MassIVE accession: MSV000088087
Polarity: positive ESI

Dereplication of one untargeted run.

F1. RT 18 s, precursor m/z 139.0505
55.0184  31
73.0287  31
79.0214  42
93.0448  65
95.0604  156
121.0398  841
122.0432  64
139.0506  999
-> Neutral losses: H2O (water) to 121.0398, CO2 (carbon dioxide) to 95.0604, CH2O2 (formic acid (or H2O + CO)) to 93.0448. Neutral formula C6H6N2O2 ([M+H]+); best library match Urocanic acid, SMILES c1[nH]cnc1C=CC(=O)O. Class: Organoheterocyclic compounds / Azoles.

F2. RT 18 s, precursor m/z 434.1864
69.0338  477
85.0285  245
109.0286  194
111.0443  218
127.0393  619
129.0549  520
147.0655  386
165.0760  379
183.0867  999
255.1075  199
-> Fragments: 183.0867 C6H15O6+, 129.0549 C6H9O3+, 127.0393 C6H7O3+. Likely formula C15H28O13 ([M+NH4]+, ion C15H32NO13+). (p = 0.98)

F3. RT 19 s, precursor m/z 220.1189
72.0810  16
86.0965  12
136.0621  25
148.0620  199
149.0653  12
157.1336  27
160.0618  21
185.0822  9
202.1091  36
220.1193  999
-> Fragment formulas: 202.1091 C10H12N5+, 148.0620 C6H6N5+. [M+H]+ of C10H13N5O: Zeatin, CC(=CCNc1nc[nH]c2ncnc1-2)CO. Class: Imidazopyrimidines. (p = 0.90).
Candidates for C10H13N5O [M+H]+, with the chance of each: Zeatin, CC(=CCNc1nc[nH]c2ncnc1-2)CO: 90% | not listed: 10%

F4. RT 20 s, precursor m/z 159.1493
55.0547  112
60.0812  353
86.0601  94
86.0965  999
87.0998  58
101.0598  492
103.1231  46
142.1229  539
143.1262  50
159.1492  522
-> Neutral losses: H3N (ammonia) to 142.1229. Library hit: C3:0 Cadaverine; C8H18N2O; [M+H]+; C(CCCN)CNC(=O)CC.

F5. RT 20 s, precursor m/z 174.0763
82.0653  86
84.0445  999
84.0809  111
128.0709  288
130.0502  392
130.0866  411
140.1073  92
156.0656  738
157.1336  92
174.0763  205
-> Peaks explained: 156.0656 C7H10NO3+, 130.0866 C6H12NO2+, 84.0445 C4H6NO+. Likely formula C7H11NO4 ([M+H]+, ion C7H12NO4+). (p = 0.88)

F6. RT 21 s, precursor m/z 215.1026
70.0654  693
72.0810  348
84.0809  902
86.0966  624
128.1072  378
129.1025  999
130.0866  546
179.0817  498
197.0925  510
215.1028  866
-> Peaks explained: 129.1025 C6H13N2O+, 84.0809 C5H10N+, 70.0654 C4H8N+. Likely formula C9H14N2O4 ([M+H]+, ion C9H15N2O4+). (p = 0.93).
Candidates for C9H14N2O4 [M+H]+, with the chance of each: 1-(5-methylpyrazin-2-yl)butane-1,2,3,4-tetrol, Cc1cnc(C(O)C(O)C(O)CO)cn1: 6% | 1-(6-methylpyrazin-2-yl)butane-1,2,3,4-tetrol, Cc1cncc(C(O)C(O)C(O)CO)n1: 4% | not listed: 90%

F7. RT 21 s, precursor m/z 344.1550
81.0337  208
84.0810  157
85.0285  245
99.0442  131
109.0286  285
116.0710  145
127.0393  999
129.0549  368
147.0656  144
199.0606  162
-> Assigned ions: 129.0549 C6H9O3+, 127.0393 C6H7O3+, 109.0286 C6H5O2+, 85.0285 C4H5O2+. Likely formula C12H22O10 ([M+NH4]+, ion C12H26NO10+). (p = 0.96)

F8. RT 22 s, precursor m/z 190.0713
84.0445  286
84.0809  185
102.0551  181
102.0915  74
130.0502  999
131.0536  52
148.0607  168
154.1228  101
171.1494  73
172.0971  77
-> The precursor loses C2H4O2 (acetic acid) to 130.0502. [M+H]+ of N-acetyl-dl-glutamic acid (C7H11NO5); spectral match. CC(=O)NC(CCC(=O)O)C(=O)O A positional isomer or stereoisomer could give the same spectrum. Class: Carboxylic acids and derivatives.

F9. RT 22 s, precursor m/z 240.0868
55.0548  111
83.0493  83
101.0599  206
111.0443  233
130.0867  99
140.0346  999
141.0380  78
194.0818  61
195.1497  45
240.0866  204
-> Assigned ions: 194.0818 C10H12NO3+, 140.0346 C6H6NO3+, 111.0443 C6H7O2+, 101.0599 C5H9O2+, 83.0493 C5H7O+, 55.0548 C4H7+. Likely formula C11H13NO5 ([M+H]+, ion C11H14NO5+). Class: Pyridines and derivatives. (p = 0.95)

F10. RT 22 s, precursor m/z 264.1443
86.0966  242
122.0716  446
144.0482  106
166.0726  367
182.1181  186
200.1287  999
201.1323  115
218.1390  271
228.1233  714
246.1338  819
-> Fragment formulas: 246.1338 C11H20NO5+, 228.1233 C11H18NO4+, 200.1287 C10H18NO3+. Likely formula C11H21NO6 ([M+H]+, ion C11H22NO6+). Class: Carboxylic acids and derivatives. (p = 0.97).
Candidates for C11H21NO6 [M+H]+, with the chance of each: CC(C)CC(NCC(=O)C(O)C(O)CO)C(=O)O: 19% | CC(C)CC(NCC1(O)OCC(O)C1O)C(=O)O (in silico): 6% | not listed: 75%

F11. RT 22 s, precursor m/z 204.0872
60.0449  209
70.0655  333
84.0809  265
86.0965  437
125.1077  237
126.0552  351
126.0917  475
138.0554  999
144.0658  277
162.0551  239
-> Main product ions: 138.0554 C7H8NO2+, 126.0917 C7H12NO+, 86.0965 C5H12N+. Composition C8H14NO5+; not identified further. (p = 0.99).
Candidates, with the chance of each: CC(=O)NC1C2OCC(O2)C(O)C1O as [M+H]+: 9% | N-acetylglucosamine, CC(=O)NC1C(O)OC(CO)C(O)C1O as [M+H-H2O]+: 8% | not listed: 83%

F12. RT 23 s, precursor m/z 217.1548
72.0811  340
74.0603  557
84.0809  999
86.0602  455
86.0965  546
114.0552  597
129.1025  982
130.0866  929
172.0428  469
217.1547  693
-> Peaks explained: 129.1025 C6H13N2O+, 84.0809 C5H10N+. Likely formula C10H20N2O3 ([M+H]+, ion C10H21N2O3+). Class: Carboxylic acids and derivatives. (p = 0.93).
Candidates for C10H20N2O3 [M+H]+, with the chance of each: Lys-C4:0, CCCC(=O)NC(CCCCN)C(=O)O: 30% | Ornithine-C5:0, CCCCC(=O)NC(CCCN)C(=O)O: 3% | not listed: 67%

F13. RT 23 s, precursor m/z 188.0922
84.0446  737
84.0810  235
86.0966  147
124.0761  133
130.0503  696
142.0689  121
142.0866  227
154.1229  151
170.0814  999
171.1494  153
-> Fragment formulas: 170.0814 C8H12NO3+, 130.0503 C5H8NO3+, 84.0810 C5H10N+, 84.0446 C4H6NO+. Composition C8H14NO4+; not identified further. Class: Carboxylic acids and derivatives. (p = 0.98)

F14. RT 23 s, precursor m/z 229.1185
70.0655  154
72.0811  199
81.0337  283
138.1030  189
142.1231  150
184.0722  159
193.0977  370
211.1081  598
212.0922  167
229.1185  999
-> Main product ions: 211.1081 C10H15N2O3+, 193.0977 C10H13N2O2+, 81.0337 C5H5O+, 72.0811 C4H10N+. Composition C10H17N2O4+; not identified further. (p = 0.97)

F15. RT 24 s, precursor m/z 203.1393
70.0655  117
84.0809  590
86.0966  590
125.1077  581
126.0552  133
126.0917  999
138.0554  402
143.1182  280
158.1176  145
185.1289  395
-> Fragment formulas: 126.0917 C7H12NO+, 125.1077 C7H13N2+, 86.0966 C5H12N+, 84.0809 C5H10N+. Composition C9H19N2O3+; not identified further. (p = 0.99)

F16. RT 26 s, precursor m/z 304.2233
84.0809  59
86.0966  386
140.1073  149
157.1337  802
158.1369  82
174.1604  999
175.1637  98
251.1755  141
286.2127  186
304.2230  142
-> Peaks explained: 286.2127 C14H28N3O3+, 174.1604 C8H20N3O+, 157.1337 C8H17N2O+, 140.1073 C8H14NO+. [M+H]+ of C14H29N3O4; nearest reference CC(C)(CO)C(O)C(=O)NCCC(=O)NCCCCCN, or a close isomer.

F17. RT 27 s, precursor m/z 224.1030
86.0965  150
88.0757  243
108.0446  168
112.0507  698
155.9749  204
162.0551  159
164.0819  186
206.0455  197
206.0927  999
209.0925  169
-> Peaks explained: 206.0927 C10H12N3O2+, 164.0819 C8H10N3O+, 112.0507 C4H6N3O+, 88.0757 C4H10NO+. Composition C10H14N3O3+; not identified further. (p = 0.97)

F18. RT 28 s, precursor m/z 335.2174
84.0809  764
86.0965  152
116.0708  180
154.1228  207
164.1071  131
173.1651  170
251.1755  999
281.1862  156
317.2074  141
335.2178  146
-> Peaks explained: 251.1755 C14H23N2O2+, 84.0809 C5H10N+. Likely formula C15H30N2O6 ([M+H]+, ion C15H31N2O6+). (p = 0.95).
Candidates for C15H30N2O6 [M+H]+, with the chance of each: CCCC(=O)NCCCCCNCC(=O)C(O)C(O)C(O)CO (in silico): 11% | not listed: 89%

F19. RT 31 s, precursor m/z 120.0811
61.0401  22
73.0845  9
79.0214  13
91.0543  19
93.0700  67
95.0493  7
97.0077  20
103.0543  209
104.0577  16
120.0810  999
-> Fragments: 103.0543 C8H7+, 93.0700 C7H9+, 91.0543 C7H7+. Composition C8H10N+; not identified further. May be an in-source fragment. (p = 1.00)

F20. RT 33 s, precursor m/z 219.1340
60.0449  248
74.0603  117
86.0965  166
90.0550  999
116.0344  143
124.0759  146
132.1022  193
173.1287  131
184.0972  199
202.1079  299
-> Main product ions: 202.1079 C9H16NO4+, 184.0972 C9H14NO3+, 132.1022 C6H14NO2+, 90.0550 C3H8NO2+, 86.0965 C5H12N+, 60.0449 C2H6NO+. Likely formula C9H18N2O4 ([M+H]+, ion C9H19N2O4+). Class: Carboxylic acids and derivatives. (p = 0.96).
Candidates for C9H18N2O4 [M+H]+, with the chance of each: Pantothenamide, CC(C)(CO)C(O)C(=O)NCCC(N)=O: 47% | CC(C)(CN)C(O)C(=O)NCCC(=O)O: 4% | not listed: 49%

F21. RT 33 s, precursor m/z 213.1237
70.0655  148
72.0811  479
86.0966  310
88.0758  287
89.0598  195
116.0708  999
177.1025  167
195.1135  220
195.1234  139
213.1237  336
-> Main product ions: 116.0708 C5H10NO2+, 72.0811 C4H10N+. Composition C10H17N2O3+; not identified further. Class: Carboxylic acids and derivatives. (p = 0.99)

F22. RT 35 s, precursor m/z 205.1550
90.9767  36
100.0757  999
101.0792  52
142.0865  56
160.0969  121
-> Main product ions: 160.0969 C7H14NO3+, 142.0865 C7H12NO2+, 100.0757 C5H10NO+. Composition C9H21N2O3+; not identified further. (p = 0.98)

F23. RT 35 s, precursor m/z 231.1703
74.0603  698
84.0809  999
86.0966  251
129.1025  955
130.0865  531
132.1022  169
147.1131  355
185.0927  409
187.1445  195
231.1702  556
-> Assigned ions: 130.0865 C6H12NO2+, 129.1025 C6H13N2O+, 84.0809 C5H10N+, 74.0603 C3H8NO+. Likely formula C11H22N2O3 ([M+H]+, ion C11H23N2O3+). Class: Carboxylic acids and derivatives. (p = 0.96).
Candidates for C11H22N2O3 [M+H]+, with the chance of each: 6-amino-2-(3-methylbutanoylamino)hexanoic acid, CC(C)CC(=O)NC(CCCCN)C(=O)O: 11% | not listed: 89%

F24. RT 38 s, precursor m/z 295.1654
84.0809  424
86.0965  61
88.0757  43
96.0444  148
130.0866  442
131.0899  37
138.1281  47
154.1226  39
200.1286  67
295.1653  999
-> Fragment formulas: 130.0866 C6H12NO2+, 84.0809 C5H10N+. Composition C15H23N2O4+; not identified further. Class: Carboxylic acids and derivatives. (p = 0.92)

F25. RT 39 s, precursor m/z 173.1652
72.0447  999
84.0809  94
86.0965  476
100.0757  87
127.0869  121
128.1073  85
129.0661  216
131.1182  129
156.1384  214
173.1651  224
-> Peaks explained: 156.1384 C9H18NO+, 86.0965 C5H12N+, 72.0447 C3H6NO+. Likely formula C9H20N2O ([M+H]+, ion C9H21N2O+). (p = 0.92)

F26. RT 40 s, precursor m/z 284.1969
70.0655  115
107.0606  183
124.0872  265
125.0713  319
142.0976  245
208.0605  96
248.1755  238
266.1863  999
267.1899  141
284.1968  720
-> Peaks explained: 266.1863 C14H24N3O2+, 142.0976 C6H12N3O+, 125.0713 C6H9N2O+, 124.0872 C6H10N3+. Likely formula C14H25N3O3 ([M+H]+, ion C14H26N3O3+). (p = 0.90).
Candidates for C14H25N3O3 [M+H]+, with the chance of each: CCCCCC(O)CC(=O)NC(CO)Cc1cnc[nH]1 (in silico): 6% | O=C(CCCCCCCO)NC(CO)Cc1cnc[nH]1 (in silico): 3% | CCC(O)CCCCC(=O)NC(CO)Cc1cnc[nH]1 (in silico): 3% | not listed: 88%

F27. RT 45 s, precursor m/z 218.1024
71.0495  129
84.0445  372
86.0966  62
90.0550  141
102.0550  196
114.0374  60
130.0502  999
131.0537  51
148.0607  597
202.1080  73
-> Fragment formulas: 148.0607 C5H10NO4+, 130.0502 C5H8NO3+, 84.0445 C4H6NO+. Likely formula C9H15NO5 ([M+H]+, ion C9H16NO5+). Class: Carboxylic acids and derivatives. (p = 0.96).
Candidates for C9H15NO5 [M+H]+, with the chance of each: 2-(butanoylamino)pentanedioic acid, CCCC(=O)NC(CCC(=O)O)C(=O)O: 42% | not listed: 58%

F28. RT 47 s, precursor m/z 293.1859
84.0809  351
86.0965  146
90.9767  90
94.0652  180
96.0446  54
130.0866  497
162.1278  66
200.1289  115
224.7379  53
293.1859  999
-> Assigned ions: 130.0866 C6H12NO2+, 94.0652 C6H8N+, 86.0965 C5H12N+, 84.0809 C5H10N+. Composition C16H25N2O3+; not identified further. Class: Carboxylic acids and derivatives. (p = 0.99)

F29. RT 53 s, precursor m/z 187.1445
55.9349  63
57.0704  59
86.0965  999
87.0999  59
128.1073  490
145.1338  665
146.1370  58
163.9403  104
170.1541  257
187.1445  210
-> Losses: C2H2O (ketene) to 145.1338. Putatively N-(5-acetamidopentyl)acetamide (C9H18N2O2, [M+H]+): CC(=O)NCCCCCNC(C)=O. Compound class: Carboxylic acids and derivatives.

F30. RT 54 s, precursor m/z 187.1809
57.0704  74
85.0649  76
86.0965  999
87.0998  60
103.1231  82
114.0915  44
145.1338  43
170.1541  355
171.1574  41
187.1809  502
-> Main product ions: 170.1541 C10H20NO+, 86.0965 C5H12N+. Likely formula C10H22N2O ([M+H]+, ion C10H23N2O+). (p = 0.99).
Candidates for C10H22N2O [M+H]+, with the chance of each: C5:0 Cadaverine, CCCCC(=O)NCCCCCN (in silico): 6% | N-(5-aminopentyl)-3-methylbutanamide, CC(C)CC(=O)NCCCCCN (in silico): 5% | not listed: 89%

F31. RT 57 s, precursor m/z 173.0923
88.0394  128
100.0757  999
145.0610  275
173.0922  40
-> Best ion formula, uncertain: C7H13N2O3+. This ion alone may not settle the call. (p = 0.80)

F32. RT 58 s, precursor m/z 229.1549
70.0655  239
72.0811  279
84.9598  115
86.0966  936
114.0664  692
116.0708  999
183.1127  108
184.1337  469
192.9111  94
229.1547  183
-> Fragments: 184.1337 C10H18NO2+, 116.0708 C5H10NO2+, 86.0966 C5H12N+, 72.0811 C4H10N+. Likely formula C11H20N2O3 ([M+H]+, ion C11H21N2O3+). Class: Carboxylic acids and derivatives. (p = 0.97).
Candidates for C11H20N2O3 [M+H]+, with the chance of each: Leucylproline, CC(C)CC(N)C(=O)N1CCCC1C(=O)O: 22% | H-Ile-Pro-OH, CCC(C)C(N)C(=O)N1CCCC1C(=O)O: 5% | not listed: 73%

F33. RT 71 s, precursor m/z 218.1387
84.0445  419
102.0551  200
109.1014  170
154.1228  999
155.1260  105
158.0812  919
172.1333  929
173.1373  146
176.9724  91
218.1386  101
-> Main product ions: 172.1333 C9H18NO2+, 158.0812 C7H12NO3+, 154.1228 C9H16NO+, 84.0445 C4H6NO+. Level 3: related to the [M+H]+ ion of a known compound, CCCNC(CCC(=O)O)C(=O)O, with +C2H4 (+28.0313 Da). Formula C10H19NO4, [M+H]+. The formula is firmer than the structure.

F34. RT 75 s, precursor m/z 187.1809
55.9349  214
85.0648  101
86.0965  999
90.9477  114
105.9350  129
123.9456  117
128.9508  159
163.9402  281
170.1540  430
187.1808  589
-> Assigned ions: 170.1540 C10H20NO+, 86.0965 C5H12N+, 85.0648 C5H9O+. Likely formula C10H22N2O ([M+H]+, ion C10H23N2O+). Class: Carboximidic acids and derivatives. (p = 0.95)

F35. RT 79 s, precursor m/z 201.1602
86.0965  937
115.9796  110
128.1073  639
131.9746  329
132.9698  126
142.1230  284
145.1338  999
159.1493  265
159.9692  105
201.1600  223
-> Assigned ions: 159.1493 C8H19N2O+, 145.1338 C7H17N2O+, 142.1230 C8H16NO+, 128.1073 C7H14NO+, 86.0965 C5H12N+. Level 3: C10H20N2O2 | [M+H]+ | C(C)C(=O)NCCCCCNC(C)=O or isomer

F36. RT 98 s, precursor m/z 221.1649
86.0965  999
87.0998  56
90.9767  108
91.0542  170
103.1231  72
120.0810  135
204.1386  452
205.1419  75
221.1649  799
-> Fragment formulas: 204.1386 C13H18NO+, 86.0965 C5H12N+. Likely formula C13H20N2O ([M+H]+, ion C13H21N2O+). Class: Benzene and substituted derivatives. (p = 0.99).
Candidates for C13H20N2O [M+H]+, with the chance of each: N-(5-aminopentyl)-2-phenylacetamide, NCCCCCNC(=O)Cc1ccccc1 (in silico): 23% | not listed: 77%

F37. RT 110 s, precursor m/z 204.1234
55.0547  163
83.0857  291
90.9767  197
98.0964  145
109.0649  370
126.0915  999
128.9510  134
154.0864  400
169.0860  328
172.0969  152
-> Assigned ions: 169.0860 C9H13O3+, 154.0864 C8H12NO2+, 126.0915 C7H12NO+, 109.0649 C7H9O+. Composition C9H18NO4+; not identified further. (p = 0.99)

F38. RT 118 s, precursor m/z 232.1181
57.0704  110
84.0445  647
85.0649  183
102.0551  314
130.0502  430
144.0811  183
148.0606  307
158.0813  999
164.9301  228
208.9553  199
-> Fragments: 158.0813 C7H12NO3+, 148.0606 C5H10NO4+, 130.0502 C5H8NO3+, 102.0551 C4H8NO2+, 85.0649 C5H9O+, 84.0445 C4H6NO+. Likely formula C10H17NO5 ([M+H]+, ion C10H18NO5+). Class: Carboxylic acids and derivatives. (p = 0.97).
Candidates for C10H17NO5 [M+H]+, with the chance of each: CC(C)CC(=O)NC(CCC(=O)O)C(=O)O: 19% | Glu-C5:0, CCCCC(=O)NC(CCC(=O)O)C(=O)O (in silico): 6% | not listed: 75%
